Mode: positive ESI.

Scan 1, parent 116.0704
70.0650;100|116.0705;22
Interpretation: Composition C5H10NO2+; not identified further. Possibly formed in the source. Retention 9.9 min. Collision energy 50.

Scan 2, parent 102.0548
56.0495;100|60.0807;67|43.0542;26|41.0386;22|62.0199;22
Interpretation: Composition C4H8NO2+; not identified further. Possibly formed in the source. Retention 10.2 min. Collision energy 50.

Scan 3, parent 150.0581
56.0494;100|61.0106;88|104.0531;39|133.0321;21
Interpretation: [M+H]+ of C5H11NO2S: Methionine, CSCCC(N)C(=O)O. Class: Carboxylic acids and derivatives. Retention 10.2 min. Collision energy 50.
Chance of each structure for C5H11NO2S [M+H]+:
- Methionine, CSCCC(N)C(=O)O (0.90)
- other (0.10)

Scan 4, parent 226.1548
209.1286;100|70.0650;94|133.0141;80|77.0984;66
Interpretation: Composition C11H20N3O2+; not identified further. Retention 10.3 min. Collision energy 50.

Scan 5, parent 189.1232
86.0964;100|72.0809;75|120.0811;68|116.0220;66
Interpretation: Composition C8H17N2O3+; not identified further. Class: Carboxylic acids and derivatives. Retention 10.4 min. Collision energy 50.
Chance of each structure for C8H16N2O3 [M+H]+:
- Gly-Ile, CCC(C)C(NC(=O)CN)C(=O)O (0.09)
- Ala-Val, CC(N)C(=O)NC(C(=O)O)C(C)C (0.03)
- other (0.88)

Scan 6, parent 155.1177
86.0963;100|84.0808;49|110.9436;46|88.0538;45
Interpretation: Composition C8H15N2O+; not identified further. Retention 10.6 min. Collision energy 50.

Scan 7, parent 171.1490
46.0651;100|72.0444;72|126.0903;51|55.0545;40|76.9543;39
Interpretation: Likely formula C9H18N2O ([M+H]+, ion C9H19N2O+). Retention 10.7 min. Collision energy 50.

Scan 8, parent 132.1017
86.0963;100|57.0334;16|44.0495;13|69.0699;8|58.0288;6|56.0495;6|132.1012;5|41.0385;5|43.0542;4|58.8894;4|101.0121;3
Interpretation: Level 3: C6H13NO2 | [M+H]+ | Leucine or isomer | CC(C)CC(N)C(=O)O Could also be Norleucine (CCCCC(N)C(=O)O). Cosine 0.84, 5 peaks. Retention 10.7 min. Collision energy 50.

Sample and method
Mass spectrometer: Thermo Orbitrap Exploris 240
Sample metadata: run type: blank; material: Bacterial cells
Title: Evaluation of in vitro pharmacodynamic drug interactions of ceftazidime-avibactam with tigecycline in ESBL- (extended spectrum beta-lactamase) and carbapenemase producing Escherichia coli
